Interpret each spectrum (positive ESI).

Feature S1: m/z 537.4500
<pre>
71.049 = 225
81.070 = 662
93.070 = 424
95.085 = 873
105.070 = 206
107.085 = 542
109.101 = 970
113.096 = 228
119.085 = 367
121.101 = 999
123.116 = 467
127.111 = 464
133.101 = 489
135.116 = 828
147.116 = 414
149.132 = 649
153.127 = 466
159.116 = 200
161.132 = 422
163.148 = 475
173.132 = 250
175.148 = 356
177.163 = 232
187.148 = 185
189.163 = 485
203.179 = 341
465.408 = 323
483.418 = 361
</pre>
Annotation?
Best ion formula, uncertain: C33H61O5+. This ion alone may not settle the call. (p = 0.74). Retention 296 s.
Peak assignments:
- 483.418 C33H55O2+ (loss of 3 H2O)
- 465.408 C33H53O+ (loss of H8O4)
- 203.179 C15H23+
- 189.163 C14H21+
- 187.148 C14H19+
- 177.163 C13H21+
- 175.148 C13H19+
- 173.132 C13H17+
- 163.148 C12H19+
- 161.132 C12H17+
- 159.116 C12H15+
- 153.127 C10H17O+
- 149.132 C11H17+
- 147.116 C11H15+
- 135.116 C10H15+
- 133.101 C10H13+
- 127.111 C8H15O+
- 119.085 C9H11+
- 113.096 C7H13O+
- 109.101 C8H13+
- 107.085 C8H11+
- 105.070 C8H9+
- 95.085 C7H11+
- 93.070 C7H9+
- 81.070 C6H9+
- 71.049 C4H7O+

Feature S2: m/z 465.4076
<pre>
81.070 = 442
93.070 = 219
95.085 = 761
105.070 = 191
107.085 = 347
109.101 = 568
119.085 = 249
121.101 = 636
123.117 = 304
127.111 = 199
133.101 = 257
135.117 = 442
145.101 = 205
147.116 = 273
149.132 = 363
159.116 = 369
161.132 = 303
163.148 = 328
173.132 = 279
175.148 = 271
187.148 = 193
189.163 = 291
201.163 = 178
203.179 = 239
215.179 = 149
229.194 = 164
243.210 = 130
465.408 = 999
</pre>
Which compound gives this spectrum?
The ion is C33H53O+. This ion alone may not settle the call. (p = 0.93) May be an in-source fragment of S1. Retention 296 s.
Peak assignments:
- 465.408 C33H53O+ precursor
- 243.210 C18H27+
- 229.194 C17H25+
- 215.179 C16H23+
- 203.179 C15H23+
- 201.163 C15H21+
- 189.163 C14H21+
- 187.148 C14H19+
- 175.148 C13H19+
- 173.132 C13H17+
- 163.148 C12H19+
- 161.132 C12H17+
- 159.116 C12H15+
- 149.132 C11H17+
- 147.116 C11H15+
- 145.101 C11H13+
- 135.117 C10H15+
- 133.101 C10H13+
- 127.111 C8H15O+
- 119.085 C9H11+
- 109.101 C8H13+
- 107.085 C8H11+
- 105.070 C8H9+
- 95.085 C7H11+
- 93.070 C7H9+
- 81.070 C6H9+

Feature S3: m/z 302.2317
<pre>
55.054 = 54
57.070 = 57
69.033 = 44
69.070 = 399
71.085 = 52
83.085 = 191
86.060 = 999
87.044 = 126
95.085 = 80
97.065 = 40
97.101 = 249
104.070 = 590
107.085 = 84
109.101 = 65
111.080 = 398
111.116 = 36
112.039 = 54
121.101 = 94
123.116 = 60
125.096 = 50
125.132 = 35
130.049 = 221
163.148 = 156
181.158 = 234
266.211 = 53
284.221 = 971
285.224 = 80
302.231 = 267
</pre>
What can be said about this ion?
C16H32NO4+; most likely C16H31NO4 as [M+H]+. No structure assigned. Likely class: Carboxylic acids and derivatives. (p = 0.98). Retention 300 s.
Peak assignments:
- 302.231 C16H32NO4+ precursor
- 284.221 C16H30NO3+ (loss of H2O)
- 266.211 C16H28NO2+ (loss of 2 H2O)
- 181.158 C12H21O+ (loss of C4H11NO3)
- 163.148 C12H19+ (loss of C4H13NO4)
- 130.049 C5H8NO3+ (loss of C11H24O)
- 125.096 C8H13O+ (loss of C8H19NO3)
- 112.039 C5H6NO2+ (loss of C11H26O2)
- 111.080 C7H11O+ (loss of C9H21NO3)
- 109.101 C8H13+ (loss of C8H19NO4)
- 107.085 C8H11+ (loss of C8H21NO4)
- 104.070 C4H10NO2+ (loss of C12H22O2)
- 97.101 C7H13+
- 97.065 C6H9O+
- 95.085 C7H11+
- 87.044 C4H7O2+
- 86.060 C4H8NO+
- 83.085 C6H11+
- 71.085 C5H11+
- 69.070 C5H9+
- 69.033 C4H5O+
- 57.070 C4H9+
- 55.054 C4H7+

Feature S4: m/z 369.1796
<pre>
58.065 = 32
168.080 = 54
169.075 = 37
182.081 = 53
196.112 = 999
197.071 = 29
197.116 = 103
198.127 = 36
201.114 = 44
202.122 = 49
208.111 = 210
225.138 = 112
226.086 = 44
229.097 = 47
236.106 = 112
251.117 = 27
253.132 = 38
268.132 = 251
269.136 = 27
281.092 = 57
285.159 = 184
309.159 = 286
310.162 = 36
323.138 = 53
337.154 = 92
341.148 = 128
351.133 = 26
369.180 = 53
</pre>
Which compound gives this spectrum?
C21H25N2O4+; most likely C21H24N2O4 as [M+H]+. No structure assigned. (p = 0.96). Retention 300 s.
Peak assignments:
- 369.180 C21H25N2O4+ precursor
- 341.148 C19H21N2O4+ (loss of C2H4)
- 337.154 C20H21N2O3+ (loss of CH4O)
- 323.138 C19H19N2O3+ (loss of C2H6O)
- 309.159 C19H21N2O2+ (loss of C2H4O2)
- 285.159 C17H21N2O2+ (loss of C4H4O2)
- 281.092 C16H13N2O3+ (loss of C5H12O)
- 268.132 C17H18NO2+ (loss of C4H7NO2)
- 236.106 C16H14NO+ (loss of C5H11NO3)
- 229.097 C13H13N2O2+ (loss of C8H12O2)
- 226.086 C14H12NO2+ (loss of C7H13NO2)
- 225.138 C15H17N2+ (loss of C6H8O4)
- 208.111 C15H14N+ (loss of C6H11NO4)
- 202.122 C13H16NO+ (loss of C8H9NO3)
- 196.112 C14H14N+ (loss of C7H11NO4)
- 182.081 C9H12NO3+ (loss of C12H13NO)
- 168.080 C12H10N+

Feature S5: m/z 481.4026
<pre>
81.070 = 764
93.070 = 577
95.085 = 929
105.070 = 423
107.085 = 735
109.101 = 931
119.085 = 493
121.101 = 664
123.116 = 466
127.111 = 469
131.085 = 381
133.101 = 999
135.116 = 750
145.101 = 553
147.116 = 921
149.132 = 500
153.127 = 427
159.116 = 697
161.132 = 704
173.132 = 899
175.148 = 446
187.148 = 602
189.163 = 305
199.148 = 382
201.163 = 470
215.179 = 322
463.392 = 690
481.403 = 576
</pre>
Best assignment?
The ion is C33H53O2+. Likely class: Prenol lipids. (p = 0.98). Retention 300 s.
Peak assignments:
- 481.403 C33H53O2+ precursor
- 463.392 C33H51O+ (loss of H2O)
- 215.179 C16H23+
- 201.163 C15H21+
- 199.148 C15H19+
- 189.163 C14H21+
- 187.148 C14H19+
- 175.148 C13H19+
- 173.132 C13H17+
- 161.132 C12H17+
- 159.116 C12H15+
- 153.127 C10H17O+
- 149.132 C11H17+
- 147.116 C11H15+
- 145.101 C11H13+
- 135.116 C10H15+
- 133.101 C10H13+
- 131.085 C10H11+
- 127.111 C8H15O+
- 119.085 C9H11+
- 109.101 C8H13+
- 107.085 C8H11+
- 105.070 C8H9+
- 95.085 C7H11+
- 93.070 C7H9+
- 81.070 C6H9+

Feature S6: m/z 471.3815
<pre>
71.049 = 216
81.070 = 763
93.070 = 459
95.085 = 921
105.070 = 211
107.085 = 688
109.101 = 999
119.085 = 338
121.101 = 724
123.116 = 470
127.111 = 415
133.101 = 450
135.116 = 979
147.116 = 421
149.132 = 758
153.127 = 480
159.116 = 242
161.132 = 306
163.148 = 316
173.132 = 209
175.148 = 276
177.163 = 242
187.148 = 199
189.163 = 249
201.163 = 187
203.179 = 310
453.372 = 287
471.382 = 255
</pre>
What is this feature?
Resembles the [M+H-H2O]+ spectrum of Protopanaxadiol (CC(C)=CCCC(C)(O)C1CCC2(C)C1C(O)CC1C3(C)CCC(O)C(C)(C)C3CCC12C, m/z 443.3884); the precursor differs by +CO. That gives C31H51O3+. The link is tentative. Retention 302 s.
Peak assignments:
- 471.382 C31H51O3+ precursor
- 203.179 C15H23+
- 201.163 C15H21+
- 189.163 C14H21+
- 187.148 C14H19+
- 177.163 C13H21+
- 175.148 C13H19+
- 173.132 C13H17+
- 163.148 C12H19+
- 161.132 C12H17+
- 159.116 C12H15+
- 149.132 C11H17+
- 147.116 C11H15+
- 135.116 C10H15+
- 133.101 C10H13+
- 119.085 C9H11+
- 109.101 C8H13+
- 107.085 C8H11+
- 105.070 C8H9+
- 95.085 C7H11+
- 93.070 C7H9+
- 81.070 C6H9+

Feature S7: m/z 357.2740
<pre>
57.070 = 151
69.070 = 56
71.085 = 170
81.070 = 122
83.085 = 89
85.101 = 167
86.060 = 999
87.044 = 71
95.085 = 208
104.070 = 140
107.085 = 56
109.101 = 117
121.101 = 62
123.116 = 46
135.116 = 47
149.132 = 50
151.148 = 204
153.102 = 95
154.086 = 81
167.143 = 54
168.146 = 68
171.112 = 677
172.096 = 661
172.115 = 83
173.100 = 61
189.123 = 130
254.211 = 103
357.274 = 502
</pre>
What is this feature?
C19H37N2O4+ fits the precursor and fragments; [M+H]+ of C19H36N2O4. Structure not assigned. Retention 302 s.
Peak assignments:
- 357.274 C19H37N2O4+ precursor
- 254.211 C15H28NO2+ (loss of C4H9NO2)
- 189.123 C8H17N2O3+ (loss of C11H20O)
- 172.096 C8H14NO3+ (loss of C11H23NO)
- 171.112 C8H15N2O2+ (loss of C11H22O2)
- 167.143 C11H19O+ (loss of C8H18N2O3)
- 154.086 C8H12NO2+
- 153.102 C8H13N2O+
- 151.148 C11H19+
- 149.132 C11H17+
- 135.116 C10H15+
- 109.101 C8H13+
- 107.085 C8H11+
- 104.070 C4H10NO2+
- 95.085 C7H11+
- 87.044 C4H7O2+
- 86.060 C4H8NO+
- 85.101 C6H13+
- 83.085 C6H11+
- 81.070 C6H9+
- 71.085 C5H11+
- 69.070 C5H9+
- 57.070 C4H9+

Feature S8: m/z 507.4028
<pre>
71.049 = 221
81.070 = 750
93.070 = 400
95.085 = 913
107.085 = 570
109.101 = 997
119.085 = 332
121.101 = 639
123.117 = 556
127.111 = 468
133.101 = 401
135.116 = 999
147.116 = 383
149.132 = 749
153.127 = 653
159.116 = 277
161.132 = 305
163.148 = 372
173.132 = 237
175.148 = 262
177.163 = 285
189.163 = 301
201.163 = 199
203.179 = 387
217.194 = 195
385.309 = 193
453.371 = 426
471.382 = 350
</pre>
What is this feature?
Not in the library, but it fragments like Panaxadiol (CC1(C)CCCC(C)(C2CCC3(C)C2C(O)CC2C4(C)CCC(O)C(C)(C)C4CCC23C)O1) offset by +46.0055 = +CH2O2. That gives C31H54O5 ([M+H]+). The link is tentative. Retention 302 s.
Peak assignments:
- 471.382 C31H51O3+ (loss of 2 H2O)
- 453.371 C31H49O2+ (loss of 3 H2O)
- 217.194 C16H25+
- 203.179 C15H23+
- 201.163 C15H21+
- 189.163 C14H21+
- 175.148 C13H19+
- 173.132 C13H17+
- 163.148 C12H19+
- 161.132 C12H17+
- 159.116 C12H15+
- 149.132 C11H17+
- 147.116 C11H15+
- 135.116 C10H15+
- 133.101 C10H13+
- 127.111 C8H15O+
- 119.085 C9H11+
- 109.101 C8H13+
- 107.085 C8H11+
- 95.085 C7H11+
- 93.070 C7H9+
- 81.070 C6H9+
- 71.049 C4H7O+

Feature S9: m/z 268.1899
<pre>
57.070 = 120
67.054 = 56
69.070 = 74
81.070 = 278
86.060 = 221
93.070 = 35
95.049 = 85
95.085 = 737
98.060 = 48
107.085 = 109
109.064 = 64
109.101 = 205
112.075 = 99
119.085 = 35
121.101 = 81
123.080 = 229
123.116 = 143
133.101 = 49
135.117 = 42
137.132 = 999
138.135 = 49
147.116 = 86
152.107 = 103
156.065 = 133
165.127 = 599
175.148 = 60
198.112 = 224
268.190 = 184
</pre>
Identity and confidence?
The ion is C15H26NO3+. (p = 1.00). Retention 303 s.
Peak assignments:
- 268.190 C15H26NO3+ precursor
- 198.112 C10H16NO3+ (loss of C5H10)
- 175.148 C13H19+ (loss of C2H7NO3)
- 165.127 C11H17O+ (loss of C4H9NO2)
- 156.065 C7H10NO3+ (loss of C8H16)
- 152.107 C9H14NO+ (loss of C6H12O2)
- 147.116 C11H15+ (loss of C4H11NO3)
- 137.132 C10H17+ (loss of C5H9NO3)
- 135.117 C10H15+ (loss of C5H11NO3)
- 133.101 C10H13+ (loss of C5H13NO3)
- 123.080 C8H11O+ (loss of C7H15NO2)
- 112.075 C6H10NO+ (loss of C9H16O2)
- 109.101 C8H13+ (loss of C7H13NO3)
- 109.064 C7H9O+ (loss of C8H17NO2)
- 107.085 C8H11+ (loss of C7H15NO3)
- 98.060 C5H8NO+ (loss of C10H18O2)
- 95.085 C7H11+ (loss of C8H15NO3)
- 95.049 C6H7O+ (loss of C9H19NO2)
- 86.060 C4H8NO+ (loss of C11H18O2)
- 81.070 C6H9+ (loss of C9H17NO3)
- 69.070 C5H9+ (loss of C10H17NO3)
- 67.054 C5H7+
- 57.070 C4H9+

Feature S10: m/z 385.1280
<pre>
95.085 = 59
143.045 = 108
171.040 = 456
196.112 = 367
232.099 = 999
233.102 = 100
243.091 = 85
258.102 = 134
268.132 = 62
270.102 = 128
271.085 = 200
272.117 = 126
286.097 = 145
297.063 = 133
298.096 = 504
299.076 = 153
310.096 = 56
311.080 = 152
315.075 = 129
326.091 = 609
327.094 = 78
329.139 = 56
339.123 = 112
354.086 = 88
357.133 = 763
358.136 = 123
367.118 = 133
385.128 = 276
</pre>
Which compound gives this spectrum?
C22H17N4O3+; most likely C22H16N4O3 as [M+H]+. No structure assigned. Likely class: Indoles and derivatives. (p = 0.96). Retention 304 s.
Structure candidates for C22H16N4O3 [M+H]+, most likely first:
- Gliocladin C, CN1C(=O)C(=O)N2C(=CC3(c4c[nH]c5ccccc45)c4ccccc4NC23)C1=O 0.15
- not listed 0.85
Peak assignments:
- 385.128 C22H17N4O3+ precursor
- 367.118 C22H15N4O2+ (loss of H2O)
- 357.133 C21H17N4O2+ (loss of CO)
- 354.086 C21H12N3O3+ (loss of CH5N)
- 339.123 C21H15N4O+ (loss of CH2O2)
- 329.139 C20H17N4O+ (loss of C2O2)
- 326.091 C20H12N3O2+ (loss of C2H5NO)
- 315.075 C19H11N2O3+ (loss of C3H6N2)
- 311.080 C20H11N2O2+ (loss of C2H6N2O)
- 310.096 C20H12N3O+ (loss of C2H5NO2)
- 298.096 C19H12N3O+ (loss of C3H5NO2)
- 286.097 C18H12N3O+ (loss of C4H5NO2)
- 272.117 C18H14N3+ (loss of C4H3NO3)
- 271.085 C18H11N2O+ (loss of C4H6N2O2)
- 270.102 C18H12N3+ (loss of C4H5NO3)
- 258.102 C17H12N3+ (loss of C5H5NO3)
- 243.091 C17H11N2+ (loss of C5H6N2O3)
- 232.099 C16H12N2+•
- 143.045 C5H7N2O3+

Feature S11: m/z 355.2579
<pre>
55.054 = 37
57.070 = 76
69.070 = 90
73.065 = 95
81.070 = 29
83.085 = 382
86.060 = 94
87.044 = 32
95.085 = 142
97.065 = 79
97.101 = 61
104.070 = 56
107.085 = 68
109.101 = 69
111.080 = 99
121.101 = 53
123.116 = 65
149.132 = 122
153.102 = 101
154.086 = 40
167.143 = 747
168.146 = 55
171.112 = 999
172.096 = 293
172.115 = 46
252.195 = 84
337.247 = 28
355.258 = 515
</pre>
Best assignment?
The ion is C19H35N2O4+. Likely class: Carboxylic acids and derivatives. (p = 0.98). Retention 305 s.
Peak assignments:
- 355.258 C19H35N2O4+ precursor
- 252.195 C15H26NO2+ (loss of C4H9NO2)
- 172.096 C8H14NO3+ (loss of C11H21NO)
- 171.112 C8H15N2O2+ (loss of C11H20O2)
- 167.143 C11H19O+ (loss of C8H16N2O3)
- 154.086 C8H12NO2+
- 153.102 C8H13N2O+
- 149.132 C11H17+
- 111.080 C7H11O+
- 109.101 C8H13+
- 107.085 C8H11+
- 104.070 C4H10NO2+
- 97.101 C7H13+
- 97.065 C6H9O+
- 95.085 C7H11+
- 86.060 C4H8NO+
- 83.085 C6H11+
- 73.065 C4H9O+
- 69.070 C5H9+
- 57.070 C4H9+

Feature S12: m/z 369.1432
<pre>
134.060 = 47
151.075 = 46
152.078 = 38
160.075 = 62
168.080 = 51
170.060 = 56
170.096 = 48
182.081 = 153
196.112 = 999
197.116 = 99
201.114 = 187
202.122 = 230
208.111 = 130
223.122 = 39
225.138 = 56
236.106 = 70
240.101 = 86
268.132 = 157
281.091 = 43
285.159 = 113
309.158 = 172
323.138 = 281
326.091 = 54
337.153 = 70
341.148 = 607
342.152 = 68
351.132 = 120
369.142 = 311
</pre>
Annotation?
C20H21N2O5+; most likely C20H20N2O5 as [M+H]+. No structure assigned. (p = 0.88). Retention 307 s.
Peak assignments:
- 369.142 C20H21N2O5+ precursor
- 351.132 C20H19N2O4+ (loss of H2O)
- 341.148 C19H21N2O4+ (loss of CO)
- 323.138 C19H19N2O3+ (loss of CH2O2)
- 285.159 C17H21N2O2+ (loss of C3O3)
- 281.091 C16H13N2O3+ (loss of C4H8O2)
- 268.132 C17H18NO2+ (loss of C3H3NO3)
- 240.101 C15H14NO2+ (loss of C5H7NO3)
- 236.106 C16H14NO+ (loss of C4H7NO4)
- 225.138 C15H17N2+ (loss of C5H4O5)
- 208.111 C15H14N+ (loss of C5H7NO5)
- 202.122 C13H16NO+ (loss of C7H5NO4)
- 201.114 C13H15NO+•
- 196.112 C14H14N+ (loss of C6H7NO5)
- 182.081 C9H12NO3+ (loss of C11H9NO2)
- 170.096 C12H12N+ (loss of C8H9NO5)
- 170.060 C11H8NO+ (loss of C9H13NO4)
- 168.080 C12H10N+
- 160.075 C10H10NO+
- 151.075 C9H11O2+
- 134.060 C8H8NO+

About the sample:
Species: Alternaria
MS platform: Q Exactive
Study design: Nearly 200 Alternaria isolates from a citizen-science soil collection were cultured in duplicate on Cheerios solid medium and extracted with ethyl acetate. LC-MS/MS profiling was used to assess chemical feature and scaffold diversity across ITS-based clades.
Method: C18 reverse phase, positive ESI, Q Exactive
Material: fungal culture extract
Time: 3 weeks
Extract: ethyl acetate
Title: Chemical and Genetic Fungal Diversity
Accession: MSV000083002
